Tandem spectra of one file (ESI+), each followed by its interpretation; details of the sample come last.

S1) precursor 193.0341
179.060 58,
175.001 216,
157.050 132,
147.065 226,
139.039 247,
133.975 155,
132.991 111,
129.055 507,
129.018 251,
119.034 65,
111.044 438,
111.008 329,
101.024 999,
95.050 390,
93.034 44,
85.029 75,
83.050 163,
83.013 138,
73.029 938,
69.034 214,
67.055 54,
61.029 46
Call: Best ion formula, uncertain: C6H9O7+. May be an in-source fragment. Estimated probability 0.56. Observed at 217 s.
Assigned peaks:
- 129.018 C5H5O4+ (loss of CH2O2 + H2O)
- 119.034 C4H7O4+ (loss of C2H2O3)
- 111.008 C5H3O3+ (loss of CH6O4)
- 101.024 C4H5O3+ (loss of C2H4O4)
- 85.029 C4H5O2+
- 83.013 C4H3O2+
- 73.029 C3H5O2+
- 69.034 C4H5O+
- 61.029 C2H5O2+

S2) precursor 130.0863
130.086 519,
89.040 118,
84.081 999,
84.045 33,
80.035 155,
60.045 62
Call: Ion C6H12NO2+, likely [M+H]+ of C6H11NO2; structure open. Class: Carboxylic acids and derivatives. Estimated probability 0.95. Observed at 218 s.
Possible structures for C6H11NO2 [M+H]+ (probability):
- Pipecolic acid, O=C(O)C1CCCCN1 0.08
- cycloleucine, NC1(C(=O)O)CCCC1 0.07
- 2-(butylideneamino)acetic acid, CCCC=NCC(=O)O 0.06
- N-Methyl-L-proline, CN1CCCC1C(=O)O 0.03
- other 0.76
Assigned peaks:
- 130.086 precursor
- 84.081 C5H10N+ (loss of CH2O2)
- 60.045 C2H6NO+ (loss of C4H6O)

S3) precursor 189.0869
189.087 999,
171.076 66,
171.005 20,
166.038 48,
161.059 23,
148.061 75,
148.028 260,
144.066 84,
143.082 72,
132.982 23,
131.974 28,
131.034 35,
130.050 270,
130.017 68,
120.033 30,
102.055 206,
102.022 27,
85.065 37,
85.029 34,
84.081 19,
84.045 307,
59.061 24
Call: Ion C7H13N2O4+, likely [M+H]+ of C7H12N2O4; structure open. Class: Carboxylic acids and derivatives. Estimated probability 0.92. Observed at 219 s.
Possible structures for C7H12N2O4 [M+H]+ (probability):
- 2-(1-aminoethylideneamino)pentanedioic acid, CC(N)=NC(CCC(=O)O)C(=O)O 0.44
- 2-(ethyldiazenyl)pentanedioic acid, CCN=NC(CCC(=O)O)C(=O)O 0.06
- 2-(methyliminomethylamino)pentanedioic acid, CN=CNC(CCC(=O)O)C(=O)O 0.05
- other 0.45
Assigned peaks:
- 189.087 precursor
- 171.076 C7H11N2O3+ (loss of H2O)
- 148.061 C5H10NO4+ (loss of C2H3N)
- 144.066 C6H10NO3+ (loss of CH3NO)
- 143.082 C6H11N2O2+ (loss of CH2O2)
- 131.034 C5H7O4+ (loss of C2H6N2)
- 130.050 C5H8NO3+ (loss of C2H5NO)
- 102.055 C4H8NO2+ (loss of C3H5NO2)
- 85.065 C5H9O+
- 85.029 C4H5O2+
- 84.081 C5H10N+
- 84.045 C4H6NO+
- 59.061 C2H7N2+

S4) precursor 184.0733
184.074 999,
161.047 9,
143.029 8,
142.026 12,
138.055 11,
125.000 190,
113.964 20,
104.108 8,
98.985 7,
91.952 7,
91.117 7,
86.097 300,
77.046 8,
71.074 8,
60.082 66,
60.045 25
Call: Composition C5H15NO4P+; not identified further. Estimated probability 1.00. Observed at 221 s.
Assigned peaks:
- 184.074 precursor
- 125.000 C2H6O4P+ (loss of C3H9N)
- 86.097 C5H12N+ (loss of H3PO4)
- 60.082 C3H10N+
- 60.045 C2H6NO+

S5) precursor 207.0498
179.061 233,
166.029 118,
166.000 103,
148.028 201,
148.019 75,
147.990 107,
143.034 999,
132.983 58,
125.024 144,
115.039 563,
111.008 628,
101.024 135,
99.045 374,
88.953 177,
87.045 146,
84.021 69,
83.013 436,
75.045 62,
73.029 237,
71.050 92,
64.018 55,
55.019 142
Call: Ion C7H11O7+, likely [M+H]+ of C7H10O7; structure open. Estimated probability 0.99. Observed at 223 s.
Assigned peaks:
- 143.034 C6H7O4+ (loss of CH2O2 + H2O)
- 125.024 C6H5O3+ (loss of CH6O4)
- 115.039 C5H7O3+ (loss of C2H4O4)
- 111.008 C5H3O3+ (loss of C2H8O4)
- 101.024 C4H5O3+
- 99.045 C5H7O2+
- 87.045 C4H7O2+
- 83.013 C4H3O2+
- 75.045 C3H7O2+
- 73.029 C3H5O2+
- 71.050 C4H7O+
- 55.019 C3H3O+

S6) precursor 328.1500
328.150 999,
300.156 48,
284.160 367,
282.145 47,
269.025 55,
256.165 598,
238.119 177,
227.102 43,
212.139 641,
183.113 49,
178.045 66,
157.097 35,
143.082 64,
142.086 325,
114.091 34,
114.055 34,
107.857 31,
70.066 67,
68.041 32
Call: Ion C14H22N3O6+, likely [M+H]+ of C14H21N3O6; structure open. Estimated probability 0.74. Observed at 224 s.
Assigned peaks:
- 328.150 precursor
- 300.156 C13H22N3O5+ (loss of CO)
- 284.160 C13H22N3O4+ (loss of CO2)
- 282.145 C13H20N3O4+ (loss of CH2O2)
- 256.165 C12H22N3O3+ (loss of C2O3)
- 238.119 C11H16N3O3+ (loss of C3H6O3)
- 212.139 C10H18N3O2+
- 183.113 C9H15N2O2+
- 157.097 C7H13N2O2+
- 143.082 C6H11N2O2+
- 142.086 C7H12NO2+
- 114.091 C6H12NO+
- 114.055 C5H8NO2+
- 70.066 C4H8N+

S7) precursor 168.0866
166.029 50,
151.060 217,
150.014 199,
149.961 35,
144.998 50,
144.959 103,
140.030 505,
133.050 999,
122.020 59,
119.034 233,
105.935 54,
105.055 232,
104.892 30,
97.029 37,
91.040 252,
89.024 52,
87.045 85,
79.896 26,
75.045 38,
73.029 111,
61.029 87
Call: Ion C5H14NO5+, likely [M+NH4]+ of C5H10O5; structure open. Estimated probability 0.99. Observed at 226 s.
Possible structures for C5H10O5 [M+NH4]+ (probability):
- 3-hydroxy-2,2-dimethoxypropanoic acid, COC(CO)(OC)C(=O)O 0.07
- 2,4-dihydroxy-3-methoxybutanoic acid, COC(CO)C(O)C(=O)O 0.03
- other 0.90
Assigned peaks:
- 151.060 C5H11O5+ (loss of NH3)
- 133.050 C5H9O4+ (loss of H2O + NH3)
- 119.034 C4H7O4+ (loss of CH7NO)
- 105.055 C4H9O3+ (loss of CH5NO2)
- 91.040 C3H7O3+ (loss of C2H7NO2)
- 89.024 C3H5O3+ (loss of C2H9NO2)
- 87.045 C4H7O2+ (loss of CH7NO3)
- 73.029 C3H5O2+ (loss of C2H9NO3)
- 61.029 C2H5O2+

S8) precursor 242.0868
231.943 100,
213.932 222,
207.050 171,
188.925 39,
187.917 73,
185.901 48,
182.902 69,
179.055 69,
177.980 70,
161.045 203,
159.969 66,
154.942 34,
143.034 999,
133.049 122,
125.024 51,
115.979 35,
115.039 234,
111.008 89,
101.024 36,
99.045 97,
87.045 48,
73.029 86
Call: Ion C7H16NO8+, likely [M+NH4]+ of C7H12O8; structure open. Class: Organooxygen compounds. Estimated probability 0.97. Observed at 228 s.
Possible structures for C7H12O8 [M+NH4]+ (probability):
- 2,3,5-trihydroxy-4-methoxyhexanedioic acid, COC(C(O)C(=O)O)C(O)C(O)C(=O)O 0.05
- O=COCC(O)C(O)C(O)C(O)C(=O)O (in silico) 0.05
- 2,3,4-trihydroxy-5-methoxyhexanedioic acid, COC(C(=O)O)C(O)C(O)C(O)C(=O)O (in silico) 0.03
- other 0.87
Assigned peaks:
- 207.050 C7H11O7+ (loss of H2O + NH3)
- 179.055 C6H11O6+ (loss of CH5NO2)
- 161.045 C6H9O5+ (loss of CH7NO3)
- 143.034 C6H7O4+ (loss of CH9NO4)
- 133.049 C5H9O4+
- 125.024 C6H5O3+
- 115.039 C5H7O3+
- 111.008 C5H3O3+
- 99.045 C5H7O2+
- 87.045 C4H7O2+
- 73.029 C3H5O2+

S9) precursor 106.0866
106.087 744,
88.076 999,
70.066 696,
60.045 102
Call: Composition C4H12NO2+; not identified further. Class: Organonitrogen compounds. May be an in-source fragment. Estimated probability 1.00. Observed at 229 s.
Assigned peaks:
- 106.087 precursor
- 88.076 C4H10NO+ (loss of H2O)
- 70.066 C4H8N+ (loss of 2 H2O)
- 60.045 C2H6NO+ (loss of C2H6O)

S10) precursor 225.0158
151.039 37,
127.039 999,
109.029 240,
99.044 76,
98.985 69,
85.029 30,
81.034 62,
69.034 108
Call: Composition C6H10O7P+; not identified further. Estimated probability 1.00. Observed at 232 s.
Assigned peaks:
- 127.039 C6H7O3+ (loss of H3PO4)
- 109.029 C6H5O2+
- 99.044 C5H7O2+
- 98.985 H4O4P+
- 81.034 C5H5O+
- 69.034 C4H5O+

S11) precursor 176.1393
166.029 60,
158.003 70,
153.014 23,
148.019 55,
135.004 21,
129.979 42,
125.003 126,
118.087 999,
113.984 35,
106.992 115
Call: Composition C7H18N3O2+; not identified further. This ion alone may not settle the call. Estimated probability 0.94. Observed at 232 s.
Assigned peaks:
- 118.087 C5H12NO2+ (loss of C2H6N2)

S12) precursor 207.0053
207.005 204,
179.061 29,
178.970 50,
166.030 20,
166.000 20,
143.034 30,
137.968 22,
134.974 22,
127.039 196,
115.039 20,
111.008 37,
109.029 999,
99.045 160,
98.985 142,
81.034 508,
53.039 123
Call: Composition C6H8O6P+; not identified further. Estimated probability 1.00. Observed at 233 s.
Assigned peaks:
- 207.005 precursor
- 127.039 C6H7O3+ (loss of HPO3)
- 109.029 C6H5O2+ (loss of H3PO4)
- 99.045 C5H7O2+
- 98.985 H4O4P+
- 81.034 C5H5O+
- 53.039 C4H5+

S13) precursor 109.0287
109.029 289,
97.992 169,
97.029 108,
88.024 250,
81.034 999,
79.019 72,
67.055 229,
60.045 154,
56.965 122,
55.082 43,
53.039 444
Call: Composition C6H5O2+; not identified further. May be an in-source fragment. Estimated probability 0.98. Observed at 234 s.
Assigned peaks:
- 109.029 precursor
- 81.034 C5H5O+ (loss of CO)
- 79.019 C5H3O+ (loss of CH2O)
- 53.039 C4H5+ (loss of C2O2)

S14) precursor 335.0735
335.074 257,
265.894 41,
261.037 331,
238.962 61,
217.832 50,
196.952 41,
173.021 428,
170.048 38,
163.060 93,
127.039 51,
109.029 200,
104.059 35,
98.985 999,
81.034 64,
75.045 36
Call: Ion C9H20O11P+, likely [M+H]+ of C9H19O11P; structure open. Class: Glycerophospholipids. Estimated probability 0.99. Observed at 235 s.
Possible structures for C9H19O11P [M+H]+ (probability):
- Glycerylphosphoinositol, O=P(O)(OCC(O)CO)OC1C(O)C(O)C(O)C(O)C1O 0.39
- O=P(O)(OCC(O)CO)OC1OC(CO)C(O)C(O)C1O 0.04
- O=P(O)(OC(CO)CO)OC1C(O)C(O)C(O)C(O)C1O (in silico) 0.03
- other 0.54
Assigned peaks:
- 335.074 precursor
- 173.021 C3H10O6P+
- 163.060 C6H11O5+
- 127.039 C6H7O3+
- 109.029 C6H5O2+
- 98.985 H4O4P+
- 81.034 C5H5O+

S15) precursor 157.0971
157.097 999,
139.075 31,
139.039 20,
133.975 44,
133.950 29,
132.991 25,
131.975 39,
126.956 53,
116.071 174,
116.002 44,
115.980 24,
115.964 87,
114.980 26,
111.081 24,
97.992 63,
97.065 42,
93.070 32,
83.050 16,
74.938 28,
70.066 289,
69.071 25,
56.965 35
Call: Composition C7H13N2O2+; not identified further. Estimated probability 0.94. Observed at 238 s.
Assigned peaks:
- 157.097 precursor
- 116.071 C5H10NO2+ (loss of C2H3N)
- 97.065 C6H9O+ (loss of CH4N2O)
- 83.050 C5H7O+ (loss of C2H6N2O)
- 70.066 C4H8N+ (loss of C3H5NO2)
- 69.071 C5H9+ (loss of C2H4N2O2)

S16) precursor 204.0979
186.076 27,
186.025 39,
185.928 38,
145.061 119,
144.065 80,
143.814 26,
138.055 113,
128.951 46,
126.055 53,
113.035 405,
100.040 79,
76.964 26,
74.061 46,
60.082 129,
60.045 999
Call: Composition C7H14N3O4+; not identified further. Estimated probability 0.99. Observed at 245 s.
Assigned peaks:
- 145.061 C5H9N2O3+ (loss of C2H5NO)
- 144.065 C6H10NO3+ (loss of CH4N2O)
- 126.055 C6H8NO2+ (loss of CH6N2O2)
- 113.035 C4H5N2O2+ (loss of C3H9NO2)
- 100.040 C4H6NO2+
- 74.061 C3H8NO+
- 60.082 C3H10N+
- 60.045 C2H6NO+

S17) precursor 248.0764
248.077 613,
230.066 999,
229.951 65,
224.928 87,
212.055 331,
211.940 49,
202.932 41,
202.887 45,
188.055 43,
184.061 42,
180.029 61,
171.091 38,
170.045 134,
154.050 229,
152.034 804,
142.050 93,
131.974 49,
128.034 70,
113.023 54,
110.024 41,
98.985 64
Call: Ion C9H14NO7+, likely [M+H]+ of C9H13NO7; structure open. Estimated probability 0.70. Observed at 248 s.
Possible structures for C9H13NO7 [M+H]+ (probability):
- CC(=O)NC1C2OCC(C(=O)O)(O2)C(O)C1O 0.12
- 3-acetamido-3,5-dideoxy-lyxo-hept-6-ulopyranosuronic acid, CC(=O)NC1C(O)CC(O)(C(=O)O)OC1C=O 0.07
- other 0.81
Assigned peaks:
- 248.077 precursor
- 230.066 C9H12NO6+ (loss of H2O)
- 212.055 C9H10NO5+ (loss of 2 H2O)
- 184.061 C8H10NO4+ (loss of CH2O2 + H2O)
- 180.029 C8H6NO4+ (loss of CH8O3)
- 170.045 C7H8NO4+ (loss of C2H6O3)
- 154.050 C7H8NO3+ (loss of C2H6O4)
- 152.034 C7H6NO3+ (loss of C2H8O4)
- 142.050 C6H8NO3+
- 128.034 C5H6NO3+
- 113.023 C5H5O3+
- 110.024 C5H4NO2+

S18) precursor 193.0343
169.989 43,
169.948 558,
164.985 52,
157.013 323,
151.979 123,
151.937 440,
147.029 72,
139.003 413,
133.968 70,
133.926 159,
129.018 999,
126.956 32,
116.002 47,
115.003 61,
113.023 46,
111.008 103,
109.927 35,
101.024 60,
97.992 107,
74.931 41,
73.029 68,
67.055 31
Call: Composition C6H9O7+; not identified further. This ion alone may not settle the call. Estimated probability 0.98. Observed at 248 s.
Assigned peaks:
- 157.013 C6H5O5+ (loss of 2 H2O)
- 147.029 C5H7O5+ (loss of CH2O2)
- 129.018 C5H5O4+ (loss of CH2O2 + H2O)
- 115.003 C4H3O4+ (loss of C2H6O3)
- 113.023 C5H5O3+ (loss of CH4O4)
- 111.008 C5H3O3+ (loss of CH6O4)
- 101.024 C4H5O3+ (loss of C2H4O4)
- 73.029 C3H5O2+

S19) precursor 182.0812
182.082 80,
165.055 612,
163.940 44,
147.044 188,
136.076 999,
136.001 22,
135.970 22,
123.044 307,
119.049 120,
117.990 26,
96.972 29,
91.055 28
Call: [M+H]+ of Tyrosine (C9H11NO3); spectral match. NC(Cc1ccc(O)cc1)C(=O)O. Class: Carboxylic acids and derivatives. Observed at 250 s.
Assigned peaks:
- 182.082 precursor
- 165.055 C9H9O3+ (loss of NH3)
- 147.044 C9H7O2+ (loss of H2O + NH3)
- 136.076 C8H10NO+ (loss of CH2O2)
- 123.044 C7H7O2+ (loss of C2H5NO)
- 119.049 C8H7O+ (loss of CH5NO2)
- 91.055 C7H7+ (loss of C2H5NO3)

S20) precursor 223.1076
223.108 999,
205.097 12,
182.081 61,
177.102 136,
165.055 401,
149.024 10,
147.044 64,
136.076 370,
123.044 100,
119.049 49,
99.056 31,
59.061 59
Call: Ion C11H15N2O3+, likely [M+H]+ of C11H14N2O3; structure open. Class: Carboxylic acids and derivatives. Estimated probability 0.99. Observed at 251 s.
Possible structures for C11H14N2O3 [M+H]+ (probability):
- CC(=N)NC(Cc1ccc(O)cc1)C(=O)O (in silico) 0.11
- other 0.89
Assigned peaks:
- 223.108 precursor
- 182.081 C9H12NO3+ (loss of C2H3N)
- 177.102 C10H13N2O+ (loss of CH2O2)
- 165.055 C9H9O3+ (loss of C2H6N2)
- 147.044 C9H7O2+ (loss of C2H8N2O)
- 136.076 C8H10NO+ (loss of C3H5NO2)
- 123.044 C7H7O2+
- 119.049 C8H7O+
- 99.056 C4H7N2O+
- 59.061 C2H7N2+

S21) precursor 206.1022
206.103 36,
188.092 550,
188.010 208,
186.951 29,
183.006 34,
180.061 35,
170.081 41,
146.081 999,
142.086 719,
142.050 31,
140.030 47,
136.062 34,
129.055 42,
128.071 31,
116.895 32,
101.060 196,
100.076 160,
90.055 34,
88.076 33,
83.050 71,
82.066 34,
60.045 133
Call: Composition C8H16NO5+; not identified further. Class: Carboxylic acids and derivatives. Estimated probability 1.00. Observed at 251 s.
Assigned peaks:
- 206.103 precursor
- 188.092 C8H14NO4+ (loss of H2O)
- 170.081 C8H12NO3+ (loss of 2 H2O)
- 146.081 C6H12NO3+ (loss of C2H4O2)
- 142.086 C7H12NO2+ (loss of CH2O2 + H2O)
- 129.055 C6H9O3+ (loss of C2H7NO2)
- 101.060 C5H9O2+
- 100.076 C5H10NO+
- 83.050 C5H7O+
- 60.045 C2H6NO+

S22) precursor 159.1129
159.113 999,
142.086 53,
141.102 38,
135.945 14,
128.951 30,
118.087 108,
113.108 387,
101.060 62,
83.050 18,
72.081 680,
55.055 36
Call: Ion C7H15N2O2+, likely [M+H]+ of C7H14N2O2; structure open. Estimated probability 0.99. Observed at 252 s.
Possible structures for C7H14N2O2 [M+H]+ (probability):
- CC(=N)NC(C(=O)O)C(C)C (in silico) 0.16
- other 0.84
Assigned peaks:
- 159.113 precursor
- 142.086 C7H12NO2+ (loss of NH3)
- 141.102 C7H13N2O+ (loss of H2O)
- 118.087 C5H12NO2+ (loss of C2H3N)
- 113.108 C6H13N2+ (loss of CH2O2)
- 101.060 C5H9O2+ (loss of C2H6N2)
- 72.081 C4H10N+ (loss of C3H5NO2)
- 55.055 C4H7+

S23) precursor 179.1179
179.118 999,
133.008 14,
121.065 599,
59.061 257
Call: Composition C10H15N2O+; not identified further. Estimated probability 0.99. Observed at 252 s.
Assigned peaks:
- 179.118 precursor
- 121.065 C8H9O+ (loss of C2H6N2)
- 59.061 C2H7N2+

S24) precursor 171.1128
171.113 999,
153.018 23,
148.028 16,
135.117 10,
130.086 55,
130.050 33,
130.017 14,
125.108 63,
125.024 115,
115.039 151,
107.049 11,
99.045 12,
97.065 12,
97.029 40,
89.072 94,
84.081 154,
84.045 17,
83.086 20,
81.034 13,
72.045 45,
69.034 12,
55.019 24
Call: Composition C8H15N2O2+; not identified further. Estimated probability 0.99. Observed at 252 s.
Assigned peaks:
- 171.113 precursor
- 130.086 C6H12NO2+ (loss of C2H3N)
- 125.108 C7H13N2+ (loss of CH2O2)
- 107.049 C7H7O+ (loss of CH8N2O)
- 99.045 C5H7O2+ (loss of C3H8N2)
- 97.065 C6H9O+ (loss of C2H6N2O)
- 97.029 C5H5O2+ (loss of C3H10N2)
- 89.072 C3H9N2O+ (loss of C5H6O)
- 84.081 C5H10N+ (loss of C3H5NO2)
- 84.045 C4H6NO+ (loss of C4H9NO)
- 83.086 C6H11+ (loss of C2H4N2O2)
- 81.034 C5H5O+ (loss of C3H10N2O)
- 72.045 C3H6NO+ (loss of C5H9NO)
- 69.034 C4H5O+
- 55.019 C3H3O+

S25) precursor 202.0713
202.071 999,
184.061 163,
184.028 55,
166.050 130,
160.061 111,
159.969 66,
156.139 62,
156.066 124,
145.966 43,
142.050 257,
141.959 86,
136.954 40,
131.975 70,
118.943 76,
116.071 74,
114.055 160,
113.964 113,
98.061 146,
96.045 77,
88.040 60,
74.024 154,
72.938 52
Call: Ion C8H12NO5+, likely [M+H]+ of C8H11NO5; structure open. Estimated probability 0.83. Observed at 252 s.
Possible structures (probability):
- CC(=O)NC1=CC(O)C(CO)OC1=O as [M+H]+ 0.09
- Leptosphaerin, CC(=O)NC1=CC(C(O)CO)OC1=O as [M+H]+ 0.05
- CC(=O)NC1C(=O)OC(CO)C(O)C1O as [M+H-H2O]+ 0.04
- other 0.82
Assigned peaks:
- 202.071 precursor
- 184.061 C8H10NO4+ (loss of H2O)
- 166.050 C8H8NO3+ (loss of 2 H2O)
- 160.061 C6H10NO4+ (loss of C2H2O)
- 156.066 C7H10NO3+ (loss of CH2O2)
- 142.050 C6H8NO3+ (loss of C2H4O2)
- 116.071 C5H10NO2+ (loss of C3H2O3)
- 114.055 C5H8NO2+ (loss of C3H4O3)
- 98.061 C5H8NO+
- 96.045 C5H6NO+
- 88.040 C3H6NO2+
- 74.024 C2H4NO2+

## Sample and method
Species: Gossypium
Instrument: Q Exactive
Preparation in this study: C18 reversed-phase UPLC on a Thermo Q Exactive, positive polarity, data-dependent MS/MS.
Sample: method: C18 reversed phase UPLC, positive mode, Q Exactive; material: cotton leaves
Study: Massive Cotton pos gutcontent faeces
